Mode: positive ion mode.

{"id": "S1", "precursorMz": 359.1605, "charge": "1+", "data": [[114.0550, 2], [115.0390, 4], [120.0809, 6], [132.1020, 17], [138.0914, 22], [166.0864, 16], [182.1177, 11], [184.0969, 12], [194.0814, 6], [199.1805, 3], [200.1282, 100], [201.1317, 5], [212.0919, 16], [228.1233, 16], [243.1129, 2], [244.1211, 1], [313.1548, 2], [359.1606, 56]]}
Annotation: Best ion formula, uncertain: C19H23N2O5+. Confidence 0.80. It comes off at 3.6 min.
Fragment ions: m/z 359.1606 C19H23N2O5+ (precursor); m/z 228.1233 C11H18NO4+; m/z 212.0919 C10H14NO4+; m/z 200.1282 C10H18NO3+; m/z 194.0814 C10H12NO3+; m/z 184.0969 C9H14NO3+; m/z 182.1177 C10H16NO2+; m/z 166.0864 C9H12NO2+; m/z 138.0914 C8H12NO+; m/z 132.1020 C6H14NO2+; m/z 115.0390 C5H7O3+

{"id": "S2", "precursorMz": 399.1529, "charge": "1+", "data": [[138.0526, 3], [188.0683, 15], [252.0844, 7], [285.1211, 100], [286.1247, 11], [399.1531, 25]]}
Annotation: Likely formula C19H24N2O6 ([M+Na]+, ion C19H24N2NaO6+). Confidence 0.98. It comes off at 3.7 min.
Fragment ions: m/z 399.1531 C19H24N2NaO6+ (precursor); m/z 285.1211 C14H18N2NaO3+; m/z 252.0844 C10H15NNaO5+; m/z 188.0683 C9H11NNaO2+

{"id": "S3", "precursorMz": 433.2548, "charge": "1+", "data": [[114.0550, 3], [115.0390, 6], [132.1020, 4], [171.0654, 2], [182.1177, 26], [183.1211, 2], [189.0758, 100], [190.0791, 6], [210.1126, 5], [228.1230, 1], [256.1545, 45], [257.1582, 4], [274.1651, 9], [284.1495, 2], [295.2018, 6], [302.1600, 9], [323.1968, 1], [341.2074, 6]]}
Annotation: Likely formula C20H36N2O8 ([M+H]+, ion C20H37N2O8+). Likely class: Carboxylic acids and derivatives. Confidence 0.92. It comes off at 3.7 min.
Fragment ions: m/z 341.2074 C17H29N2O5+; m/z 302.1600 C14H24NO6+; m/z 295.2018 C16H27N2O3+; m/z 274.1651 C13H24NO5+; m/z 256.1545 C13H22NO4+; m/z 210.1126 C11H16NO3+; m/z 189.0758 C8H13O5+; m/z 182.1177 C10H16NO2+; m/z 115.0390 C5H7O3+

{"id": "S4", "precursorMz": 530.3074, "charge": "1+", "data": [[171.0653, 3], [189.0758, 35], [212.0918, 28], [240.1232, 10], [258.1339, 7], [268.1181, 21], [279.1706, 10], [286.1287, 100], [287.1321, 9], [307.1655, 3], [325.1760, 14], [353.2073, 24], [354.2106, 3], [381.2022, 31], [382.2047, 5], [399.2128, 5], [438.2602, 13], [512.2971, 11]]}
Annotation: Likely formula C25H43N3O9 ([M+H]+, ion C25H44N3O9+). Likely class: Carboxylic acids and derivatives. Confidence 0.98. It comes off at 3.7 min.
Fragment ions: m/z 512.2971 C25H42N3O8+; m/z 438.2602 C22H36N3O6+; m/z 399.2128 C19H31N2O7+; m/z 381.2022 C19H29N2O6+; m/z 353.2073 C18H29N2O5+; m/z 325.1760 C16H25N2O5+; m/z 286.1287 C13H20NO6+; m/z 279.1706 C15H23N2O3+; m/z 268.1181 C13H18NO5+; m/z 258.1339 C12H20NO5+; m/z 240.1232 C12H18NO4+; m/z 212.0918 C10H14NO4+; m/z 189.0758 C8H13O5+

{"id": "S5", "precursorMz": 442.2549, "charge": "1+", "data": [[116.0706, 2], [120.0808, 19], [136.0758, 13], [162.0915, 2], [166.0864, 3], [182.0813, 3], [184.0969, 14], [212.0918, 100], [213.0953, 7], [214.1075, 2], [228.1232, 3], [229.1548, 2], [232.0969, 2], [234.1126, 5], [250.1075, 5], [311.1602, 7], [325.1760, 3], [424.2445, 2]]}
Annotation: Likely formula C21H35N3O7 ([M+H]+, ion C21H36N3O7+). Likely class: Carboxylic acids and derivatives. Confidence 0.95. It comes off at 3.7 min.
Fragment ions: m/z 311.1602 C15H23N2O5+; m/z 250.1075 C13H16NO4+; m/z 234.1126 C13H16NO3+; m/z 212.0918 C10H14NO4+; m/z 184.0969 C9H14NO3+; m/z 136.0758 C8H10NO+

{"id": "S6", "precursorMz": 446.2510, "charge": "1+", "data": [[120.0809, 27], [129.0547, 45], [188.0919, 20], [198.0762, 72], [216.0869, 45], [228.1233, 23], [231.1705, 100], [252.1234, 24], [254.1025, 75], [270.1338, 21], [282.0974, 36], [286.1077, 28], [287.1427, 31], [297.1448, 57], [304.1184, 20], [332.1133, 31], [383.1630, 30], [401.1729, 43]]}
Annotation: Likely formula C20H35N3O8 ([M+H]+, ion C20H36N3O8+). Confidence 0.96. It comes off at 3.7 min.
Fragment ions: m/z 297.1448 C14H21N2O5+; m/z 270.1338 C13H20NO5+; m/z 254.1025 C12H16NO5+; m/z 252.1234 C13H18NO4+; m/z 231.1705 C11H23N2O3+; m/z 228.1233 C11H18NO4+; m/z 216.0869 C9H14NO5+; m/z 198.0762 C9H12NO4+; m/z 188.0919 C8H14NO4+; m/z 129.0547 C6H9O3+

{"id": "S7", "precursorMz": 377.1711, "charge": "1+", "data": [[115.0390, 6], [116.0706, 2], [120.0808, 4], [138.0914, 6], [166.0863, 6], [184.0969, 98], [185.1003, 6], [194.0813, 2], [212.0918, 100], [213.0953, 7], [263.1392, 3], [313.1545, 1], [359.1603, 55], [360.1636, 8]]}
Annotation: Likely formula C19H24N2O6 ([M+H]+, ion C19H25N2O6+). Likely class: Carboxylic acids and derivatives. Confidence 1.00. It comes off at 3.7 min.
Chance of each structure for C19H24N2O6 [M+H]+: O=C(O)CCCC(=O)N1CCCC1C(=O)NC(Cc1ccccc1)C(=O)O (in silico): 0.16; other: 0.84
Fragment ions: m/z 359.1603 C19H23N2O5+; m/z 212.0918 C10H14NO4+; m/z 184.0969 C9H14NO3+; m/z 166.0863 C9H12NO2+; m/z 138.0914 C8H12NO+; m/z 115.0390 C5H7O3+

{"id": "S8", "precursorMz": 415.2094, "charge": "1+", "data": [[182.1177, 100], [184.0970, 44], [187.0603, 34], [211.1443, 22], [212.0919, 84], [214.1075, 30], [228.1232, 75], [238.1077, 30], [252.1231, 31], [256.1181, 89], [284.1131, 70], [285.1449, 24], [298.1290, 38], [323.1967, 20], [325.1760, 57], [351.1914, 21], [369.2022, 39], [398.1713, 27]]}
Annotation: Likely formula C19H30N2O8 ([M+H]+, ion C19H31N2O8+). Likely class: Carboxylic acids and derivatives. Confidence 0.90. It comes off at 3.7 min.
Fragment ions: m/z 369.2022 C18H29N2O6+; m/z 351.1914 C18H27N2O5+; m/z 325.1760 C16H25N2O5+; m/z 323.1967 C17H27N2O4+; m/z 298.1290 C14H20NO6+; m/z 285.1449 C13H21N2O5+; m/z 284.1131 C13H18NO6+; m/z 256.1181 C12H18NO5+; m/z 252.1231 C13H18NO4+; m/z 238.1077 C12H16NO4+; m/z 228.1232 C11H18NO4+; m/z 214.1075 C10H16NO4+; m/z 212.0919 C10H14NO4+; m/z 211.1443 C11H19N2O2+; m/z 187.0603 C8H11O5+; m/z 184.0970 C9H14NO3+; m/z 182.1177 C10H16NO2+

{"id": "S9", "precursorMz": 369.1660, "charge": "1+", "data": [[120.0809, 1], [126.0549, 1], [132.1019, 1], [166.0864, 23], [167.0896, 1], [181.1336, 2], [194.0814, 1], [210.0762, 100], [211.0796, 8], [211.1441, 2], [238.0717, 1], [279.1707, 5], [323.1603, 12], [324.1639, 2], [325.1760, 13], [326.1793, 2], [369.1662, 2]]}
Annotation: Likely formula C17H24N2O7 ([M+H]+, ion C17H25N2O7+). Likely class: Carboxylic acids and derivatives. Confidence 0.89. It comes off at 3.7 min.
Fragment ions: m/z 369.1662 C17H25N2O7+ (precursor); m/z 325.1760 C16H25N2O5+; m/z 323.1603 C16H23N2O5+; m/z 279.1707 C15H23N2O3+; m/z 210.0762 C10H12NO4+; m/z 166.0864 C9H12NO2+

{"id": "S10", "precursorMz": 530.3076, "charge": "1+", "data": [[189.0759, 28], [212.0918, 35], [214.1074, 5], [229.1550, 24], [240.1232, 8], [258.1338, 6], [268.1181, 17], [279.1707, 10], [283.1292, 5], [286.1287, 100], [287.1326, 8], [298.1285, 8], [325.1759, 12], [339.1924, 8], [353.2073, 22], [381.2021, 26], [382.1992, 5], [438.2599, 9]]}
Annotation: Likely formula C25H43N3O9 ([M+H]+, ion C25H44N3O9+). Likely class: Carboxylic acids and derivatives. Confidence 0.96. It comes off at 3.8 min.
Fragment ions: m/z 438.2599 C22H36N3O6+; m/z 381.2021 C19H29N2O6+; m/z 353.2073 C18H29N2O5+; m/z 339.1924 C17H27N2O5+; m/z 325.1759 C16H25N2O5+; m/z 298.1285 C14H20NO6+; m/z 286.1287 C13H20NO6+; m/z 283.1292 C13H19N2O5+; m/z 279.1707 C15H23N2O3+; m/z 268.1181 C13H18NO5+; m/z 258.1338 C12H20NO5+; m/z 240.1232 C12H18NO4+; m/z 229.1550 C11H21N2O3+; m/z 214.1074 C10H16NO4+; m/z 212.0918 C10H14NO4+; m/z 189.0759 C8H13O5+

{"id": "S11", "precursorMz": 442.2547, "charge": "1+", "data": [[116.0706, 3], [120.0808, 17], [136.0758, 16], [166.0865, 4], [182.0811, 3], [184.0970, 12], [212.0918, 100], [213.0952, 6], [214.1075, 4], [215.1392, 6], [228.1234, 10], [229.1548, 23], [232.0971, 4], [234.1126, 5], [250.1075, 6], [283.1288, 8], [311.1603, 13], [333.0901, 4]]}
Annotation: Likely formula C21H35N3O7 ([M+H]+, ion C21H36N3O7+). Likely class: Carboxylic acids and derivatives. Confidence 0.93. It comes off at 3.8 min.
Fragment ions: m/z 311.1603 C15H23N2O5+; m/z 283.1288 C13H19N2O5+; m/z 250.1075 C13H16NO4+; m/z 234.1126 C13H16NO3+; m/z 229.1548 C11H21N2O3+; m/z 228.1234 C11H18NO4+; m/z 215.1392 C10H19N2O3+; m/z 214.1075 C10H16NO4+; m/z 212.0918 C10H14NO4+; m/z 184.0970 C9H14NO3+; m/z 136.0758 C8H10NO+

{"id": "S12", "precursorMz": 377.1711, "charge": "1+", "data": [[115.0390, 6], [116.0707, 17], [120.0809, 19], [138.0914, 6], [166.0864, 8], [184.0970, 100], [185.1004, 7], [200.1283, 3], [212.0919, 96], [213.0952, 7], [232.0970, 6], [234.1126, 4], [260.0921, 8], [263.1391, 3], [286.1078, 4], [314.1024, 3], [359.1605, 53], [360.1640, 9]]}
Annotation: Likely formula C19H24N2O6 ([M+H]+, ion C19H25N2O6+). Likely class: Carboxylic acids and derivatives. Confidence 0.98. It comes off at 3.8 min.
Chance of each structure for C19H24N2O6 [M+H]+: O=C(O)CCCC(=O)N1CCCC1C(=O)NC(Cc1ccccc1)C(=O)O (in silico): 0.16; other: 0.84
Fragment ions: m/z 359.1605 C19H23N2O5+; m/z 260.0921 C14H14NO4+; m/z 232.0970 C13H14NO3+; m/z 212.0919 C10H14NO4+; m/z 184.0970 C9H14NO3+; m/z 166.0864 C9H12NO2+; m/z 138.0914 C8H12NO+; m/z 116.0707 C5H10NO2+; m/z 115.0390 C5H7O3+

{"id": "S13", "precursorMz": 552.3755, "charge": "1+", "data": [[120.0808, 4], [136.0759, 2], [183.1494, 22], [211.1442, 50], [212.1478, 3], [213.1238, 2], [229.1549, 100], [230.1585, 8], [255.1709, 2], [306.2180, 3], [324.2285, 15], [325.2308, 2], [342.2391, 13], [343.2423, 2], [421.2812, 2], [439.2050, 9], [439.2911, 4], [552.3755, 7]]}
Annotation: Likely formula C28H49N5O6 ([M+H]+, ion C28H50N5O6+). Likely class: Carboxylic acids and derivatives. Confidence 0.96. It comes off at 3.8 min.
Chance of each structure for C28H49N5O6 [M+H]+: CC(C)CC(N)C(=O)N1CCCC1C(=O)NC(CC(C)C)C(=O)N1CCCC1C(=O)NC(CC(C)C)C(=O)O: 0.33; CCC(C)C(N)C(=O)N1CCCC1C(=O)NC(C(=O)N1CCCC1C(=O)NC(C(=O)O)C(C)CC)C(C)CC (in silico): 0.10; other: 0.57
Fragment ions: m/z 552.3755 C28H50N5O6+ (precursor); m/z 342.2391 C17H32N3O4+; m/z 324.2285 C17H30N3O3+; m/z 229.1549 C11H21N2O3+; m/z 211.1442 C11H19N2O2+; m/z 183.1494 C10H19N2O+

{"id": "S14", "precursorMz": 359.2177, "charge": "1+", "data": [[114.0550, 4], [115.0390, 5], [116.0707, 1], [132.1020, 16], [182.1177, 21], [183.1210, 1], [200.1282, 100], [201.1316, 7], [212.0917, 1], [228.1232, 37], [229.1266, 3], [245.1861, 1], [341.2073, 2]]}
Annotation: Likely formula C17H30N2O6 ([M+H]+, ion C17H31N2O6+). Likely class: Carboxylic acids and derivatives. Confidence 1.00. It comes off at 3.8 min.
Fragment ions: m/z 228.1232 C11H18NO4+; m/z 200.1282 C10H18NO3+; m/z 182.1177 C10H16NO2+; m/z 132.1020 C6H14NO2+; m/z 115.0390 C5H7O3+; m/z 114.0550 C5H8NO2+

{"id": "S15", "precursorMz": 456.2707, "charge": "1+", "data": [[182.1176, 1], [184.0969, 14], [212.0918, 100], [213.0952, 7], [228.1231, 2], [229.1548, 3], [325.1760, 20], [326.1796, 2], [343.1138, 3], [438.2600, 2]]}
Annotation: Likely formula C22H37N3O7 ([M+H]+, ion C22H38N3O7+). Confidence 0.93. It comes off at 3.9 min.
Fragment ions: m/z 325.1760 C16H25N2O5+; m/z 212.0918 C10H14NO4+; m/z 184.0969 C9H14NO3+

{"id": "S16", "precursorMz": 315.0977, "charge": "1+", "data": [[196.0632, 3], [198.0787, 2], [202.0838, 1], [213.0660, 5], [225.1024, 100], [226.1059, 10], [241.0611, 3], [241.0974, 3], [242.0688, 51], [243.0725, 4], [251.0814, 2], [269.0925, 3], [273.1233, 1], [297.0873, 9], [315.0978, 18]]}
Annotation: Likely formula C16H14N2O5 ([M+H]+, ion C16H15N2O5+). Confidence 0.96. It comes off at 3.9 min.
Fragment ions: m/z 315.0978 C16H15N2O5+ (precursor); m/z 297.0873 C16H13N2O4+; m/z 242.0688 C13H10N2O3+•; m/z 225.1024 C14H13N2O+; m/z 213.0660 C12H9N2O2+

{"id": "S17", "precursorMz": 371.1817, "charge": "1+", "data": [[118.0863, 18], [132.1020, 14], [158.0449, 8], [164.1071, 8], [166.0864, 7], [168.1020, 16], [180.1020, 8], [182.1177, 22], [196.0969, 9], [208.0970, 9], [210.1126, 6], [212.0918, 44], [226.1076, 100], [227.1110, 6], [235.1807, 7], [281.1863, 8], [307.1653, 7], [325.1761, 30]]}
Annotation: Likely formula C17H26N2O7 ([M+H]+, ion C17H27N2O7+). Likely class: Carboxylic acids and derivatives. Confidence 0.97. It comes off at 3.9 min.
Fragment ions: m/z 325.1761 C16H25N2O5+; m/z 307.1653 C16H23N2O4+; m/z 281.1863 C15H25N2O3+; m/z 235.1807 C14H23N2O+; m/z 226.1076 C11H16NO4+; m/z 212.0918 C10H14NO4+; m/z 210.1126 C11H16NO3+; m/z 208.0970 C11H14NO3+; m/z 196.0969 C10H14NO3+; m/z 182.1177 C10H16NO2+; m/z 180.1020 C10H14NO2+; m/z 168.1020 C9H14NO2+; m/z 166.0864 C9H12NO2+; m/z 164.1071 C10H14NO+; m/z 158.0449 C6H8NO4+; m/z 132.1020 C6H14NO2+; m/z 118.0863 C5H12NO2+

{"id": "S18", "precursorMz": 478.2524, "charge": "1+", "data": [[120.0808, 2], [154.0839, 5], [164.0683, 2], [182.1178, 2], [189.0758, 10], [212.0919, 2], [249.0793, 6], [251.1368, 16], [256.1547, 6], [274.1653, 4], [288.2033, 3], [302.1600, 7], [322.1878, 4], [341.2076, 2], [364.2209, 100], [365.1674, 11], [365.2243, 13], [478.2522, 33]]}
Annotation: Likely formula C22H37N3O7 ([M+Na]+, ion C22H37N3NaO7+). Confidence 0.95. It comes off at 3.9 min.
Fragment ions: m/z 478.2522 C22H37N3NaO7+ (precursor); m/z 365.1674 C16H26N2NaO6+; m/z 364.2209 C17H31N3NaO4+; m/z 302.1600 C14H24NO6+; m/z 256.1547 C13H22NO4+; m/z 251.1368 C11H20N2NaO3+; m/z 189.0758 C8H13O5+; m/z 154.0839 C6H13NNaO2+

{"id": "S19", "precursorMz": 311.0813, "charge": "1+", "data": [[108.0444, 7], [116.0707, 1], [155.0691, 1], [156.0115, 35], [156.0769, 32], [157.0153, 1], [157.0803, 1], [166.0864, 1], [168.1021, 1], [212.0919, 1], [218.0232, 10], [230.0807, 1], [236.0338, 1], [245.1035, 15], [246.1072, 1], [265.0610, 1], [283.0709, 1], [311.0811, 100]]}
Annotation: Sulfadimethoxine, C12H14N4O4S, [M+H]+, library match (level 2). SMILES COc1cc(NS(=O)(=O)c2ccc(N)cc2)nc(OC)n1 No standard was run, so an isomer is possible. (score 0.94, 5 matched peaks). It comes off at 3.9 min.
Fragment ions: m/z 311.0811 C12H15N4O4S+ (precursor); m/z 245.1035 C12H13N4O2+; m/z 218.0232 C6H8N3O4S+ (*S(=O)(=O)Nc1cc(OC)nc(OC)n1); m/z 156.0769 C6H10N3O2+ (*Nc1cc(OC)nc(OC)n1); m/z 156.0115 C6H6NO2S+ (*S(=O)(=O)c1ccc(N)cc1); m/z 108.0444 C6H6NO+

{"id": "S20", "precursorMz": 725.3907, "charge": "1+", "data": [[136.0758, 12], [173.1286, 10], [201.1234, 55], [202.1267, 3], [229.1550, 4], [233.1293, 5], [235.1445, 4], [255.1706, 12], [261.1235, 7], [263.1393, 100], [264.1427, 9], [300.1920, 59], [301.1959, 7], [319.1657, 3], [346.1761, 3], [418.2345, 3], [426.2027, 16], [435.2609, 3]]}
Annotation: Likely formula C37H52N6O9 ([M+H]+, ion C37H53N6O9+). Likely class: Carboxylic acids and derivatives. Confidence 0.98. It comes off at 3.9 min.
Chance of each structure for C37H52N6O9 [M+H]+: CC(C)CC(NC(=O)C(N)CO)C(=O)NC(C(=O)NC(Cc1ccc(O)cc1)C(=O)N1CCCC1C(=O)NC(Cc1ccccc1)C(=O)O)C(C)C (in silico): 0.10; other: 0.90
Fragment ions: m/z 426.2027 C23H28N3O5+; m/z 300.1920 C14H26N3O4+; m/z 263.1393 C14H19N2O3+; m/z 261.1235 C14H17N2O3+; m/z 255.1706 C13H23N2O3+; m/z 233.1293 C13H17N2O2+; m/z 229.1550 C11H21N2O3+; m/z 201.1234 C9H17N2O3+; m/z 173.1286 C8H17N2O2+; m/z 136.0758 C8H10NO+

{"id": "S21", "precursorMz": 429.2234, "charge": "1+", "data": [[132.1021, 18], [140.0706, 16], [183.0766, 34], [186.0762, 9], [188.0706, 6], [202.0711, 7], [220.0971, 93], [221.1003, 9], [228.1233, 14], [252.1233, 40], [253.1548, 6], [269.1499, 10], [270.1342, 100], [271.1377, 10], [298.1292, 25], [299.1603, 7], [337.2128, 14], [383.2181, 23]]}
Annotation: Likely formula C20H32N2O8 ([M+H]+, ion C20H33N2O8+). Likely class: Carboxylic acids and derivatives. Confidence 0.86. It comes off at 3.9 min.
Fragment ions: m/z 383.2181 C19H31N2O6+; m/z 337.2128 C18H29N2O4+; m/z 299.1603 C14H23N2O5+; m/z 298.1292 C14H20NO6+; m/z 270.1342 C13H20NO5+; m/z 269.1499 C13H21N2O4+; m/z 253.1548 C13H21N2O3+; m/z 252.1233 C13H18NO4+; m/z 228.1233 C11H18NO4+; m/z 220.0971 C12H14NO3+; m/z 202.0711 C8H12NO5+; m/z 188.0706 C11H10NO2+; m/z 186.0762 C8H12NO4+; m/z 183.0766 C8H11N2O3+; m/z 140.0706 C7H10NO2+; m/z 132.1021 C6H14NO2+

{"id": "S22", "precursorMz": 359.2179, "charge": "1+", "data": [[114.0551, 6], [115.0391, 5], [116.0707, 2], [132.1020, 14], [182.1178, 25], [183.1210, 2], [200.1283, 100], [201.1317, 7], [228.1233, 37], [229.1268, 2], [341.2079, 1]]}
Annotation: Likely formula C17H30N2O6 ([M+H]+, ion C17H31N2O6+). Likely class: Carboxylic acids and derivatives. Confidence 1.00. It comes off at 3.9 min.
Fragment ions: m/z 228.1233 C11H18NO4+; m/z 200.1283 C10H18NO3+; m/z 182.1178 C10H16NO2+; m/z 132.1020 C6H14NO2+; m/z 115.0391 C5H7O3+; m/z 114.0551 C5H8NO2+

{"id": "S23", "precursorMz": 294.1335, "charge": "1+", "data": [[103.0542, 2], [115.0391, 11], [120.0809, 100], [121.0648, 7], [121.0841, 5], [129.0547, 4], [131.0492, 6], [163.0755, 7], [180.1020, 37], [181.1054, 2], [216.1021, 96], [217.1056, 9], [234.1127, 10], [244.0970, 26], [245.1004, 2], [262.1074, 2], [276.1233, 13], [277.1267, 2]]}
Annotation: Likely formula C15H19NO5 ([M+H]+, ion C15H20NO5+). Likely class: Carboxylic acids and derivatives. Confidence 1.00. It comes off at 3.9 min.
Chance of each structure for C15H19NO5 [M+H]+: COC(=O)C(Cc1ccccc1)NC(=O)CC(C)C(=O)O: 0.06; COC(=O)C(Cc1ccccc1)NC(=O)CCCC(=O)O: 0.05; COC(=O)C(Cc1ccccc1)NC(=O)C(C)CC(=O)O: 0.05; other: 0.84
Fragment ions: m/z 276.1233 C15H18NO4+; m/z 244.0970 C14H14NO3+; m/z 234.1127 C13H16NO3+; m/z 216.1021 C13H14NO2+; m/z 180.1020 C10H14NO2+; m/z 163.0755 C10H11O2+; m/z 131.0492 C9H7O+; m/z 129.0547 C6H9O3+; m/z 121.0648 C8H9O+; m/z 115.0391 C5H7O3+

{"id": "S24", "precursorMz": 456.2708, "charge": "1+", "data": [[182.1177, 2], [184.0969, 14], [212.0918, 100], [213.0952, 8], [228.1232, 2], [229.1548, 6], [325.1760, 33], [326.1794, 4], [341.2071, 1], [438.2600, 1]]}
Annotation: Likely formula C22H37N3O7 ([M+H]+, ion C22H38N3O7+). Confidence 0.93. It comes off at 4.0 min.
Fragment ions: m/z 325.1760 C16H25N2O5+; m/z 229.1548 C11H21N2O3+; m/z 212.0918 C10H14NO4+; m/z 184.0969 C9H14NO3+

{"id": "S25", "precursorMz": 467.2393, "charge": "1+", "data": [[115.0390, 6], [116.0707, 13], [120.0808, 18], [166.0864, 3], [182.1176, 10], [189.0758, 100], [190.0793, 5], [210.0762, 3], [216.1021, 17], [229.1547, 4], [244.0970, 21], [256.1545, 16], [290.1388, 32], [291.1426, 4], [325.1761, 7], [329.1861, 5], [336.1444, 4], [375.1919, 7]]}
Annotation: Likely formula C23H34N2O8 ([M+H]+, ion C23H35N2O8+). Confidence 0.91. It comes off at 4.0 min.
Fragment ions: m/z 375.1919 C20H27N2O5+; m/z 336.1444 C17H22NO6+; m/z 329.1861 C19H25N2O3+; m/z 325.1761 C16H25N2O5+; m/z 290.1388 C16H20NO4+; m/z 256.1545 C13H22NO4+; m/z 244.0970 C14H14NO3+; m/z 216.1021 C13H14NO2+; m/z 189.0758 C8H13O5+; m/z 182.1176 C10H16NO2+; m/z 116.0707 C5H10NO2+; m/z 115.0390 C5H7O3+

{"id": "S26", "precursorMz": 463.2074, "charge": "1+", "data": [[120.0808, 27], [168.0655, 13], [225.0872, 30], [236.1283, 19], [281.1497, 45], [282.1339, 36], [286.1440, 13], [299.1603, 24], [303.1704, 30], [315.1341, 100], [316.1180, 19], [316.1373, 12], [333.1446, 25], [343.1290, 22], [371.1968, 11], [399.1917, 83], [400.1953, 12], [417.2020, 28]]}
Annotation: Likely formula C23H30N2O8 ([M+H]+, ion C23H31N2O8+). Likely class: Carboxylic acids and derivatives. Confidence 0.86. It comes off at 4.0 min.
Fragment ions: m/z 417.2020 C22H29N2O6+; m/z 399.1917 C22H27N2O5+; m/z 371.1968 C21H27N2O4+; m/z 343.1290 C18H19N2O5+; m/z 333.1446 C17H21N2O5+; m/z 316.1180 C17H18NO5+; m/z 315.1341 C17H19N2O4+; m/z 303.1704 C17H23N2O3+; m/z 299.1603 C14H23N2O5+; m/z 286.1440 C17H20NO3+; m/z 282.1339 C14H20NO5+; m/z 281.1497 C14H21N2O4+; m/z 236.1283 C13H18NO3+; m/z 225.0872 C10H13N2O4+; m/z 168.0655 C8H10NO3+

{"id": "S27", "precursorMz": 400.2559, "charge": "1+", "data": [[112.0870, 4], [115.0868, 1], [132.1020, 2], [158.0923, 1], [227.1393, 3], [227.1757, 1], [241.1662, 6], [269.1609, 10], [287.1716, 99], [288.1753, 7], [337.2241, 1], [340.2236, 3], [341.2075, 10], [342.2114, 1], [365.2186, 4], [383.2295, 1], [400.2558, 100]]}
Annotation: Likely formula C18H33N5O5 ([M+H]+, ion C18H34N5O5+). Confidence 0.97. It comes off at 4.0 min.
Fragment ions: m/z 400.2558 C18H34N5O5+ (precursor); m/z 341.2075 C17H29N2O5+; m/z 287.1716 C12H23N4O4+; m/z 269.1609 C12H21N4O3+; m/z 241.1662 C11H21N4O2+

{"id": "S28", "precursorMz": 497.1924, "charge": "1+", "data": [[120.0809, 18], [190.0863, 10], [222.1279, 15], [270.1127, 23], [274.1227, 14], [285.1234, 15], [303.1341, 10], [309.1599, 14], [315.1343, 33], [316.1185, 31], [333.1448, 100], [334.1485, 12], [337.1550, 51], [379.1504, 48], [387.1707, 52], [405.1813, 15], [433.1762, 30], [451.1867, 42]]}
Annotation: The ion is C26H29N2O8+. Likely class: Carboxylic acids and derivatives. Confidence 0.97. It comes off at 4.0 min.
Fragment ions: m/z 451.1867 C25H27N2O6+; m/z 433.1762 C25H25N2O5+; m/z 405.1813 C24H25N2O4+; m/z 387.1707 C24H23N2O3+; m/z 379.1504 C18H23N2O7+; m/z 337.1550 C20H21N2O3+; m/z 333.1448 C17H21N2O5+; m/z 316.1185 C17H18NO5+; m/z 315.1343 C17H19N2O4+; m/z 309.1599 C19H21N2O2+; m/z 303.1341 C16H19N2O4+; m/z 285.1234 C16H17N2O3+; m/z 274.1227 C19H16NO+; m/z 270.1127 C16H16NO3+; m/z 222.1279 C16H16N+; m/z 190.0863 C11H12NO2+

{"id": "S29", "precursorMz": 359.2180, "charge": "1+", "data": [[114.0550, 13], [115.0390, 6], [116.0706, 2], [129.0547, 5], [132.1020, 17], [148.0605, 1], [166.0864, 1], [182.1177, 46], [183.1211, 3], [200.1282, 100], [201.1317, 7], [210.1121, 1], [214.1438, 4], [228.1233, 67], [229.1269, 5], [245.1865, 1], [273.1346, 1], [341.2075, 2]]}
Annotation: Likely formula C17H30N2O6 ([M+H]+, ion C17H31N2O6+). Likely class: Carboxylic acids and derivatives. Confidence 0.97. It comes off at 4.0 min.
Fragment ions: m/z 228.1233 C11H18NO4+; m/z 200.1282 C10H18NO3+; m/z 182.1177 C10H16NO2+; m/z 132.1020 C6H14NO2+; m/z 129.0547 C6H9O3+; m/z 115.0390 C5H7O3+; m/z 114.0550 C5H8NO2+

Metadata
Organism: Niastella sp. CF465
Acquired on: Q Exactive
Preparation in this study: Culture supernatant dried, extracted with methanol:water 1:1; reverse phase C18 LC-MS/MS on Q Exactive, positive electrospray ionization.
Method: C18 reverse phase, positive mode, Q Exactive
Extract: methanol-water (1:1)
Medium: R2A
Strain: Niastella sp. CF465
Material: culture supernatant
Dataset: Populus trees 153 microbial isolates
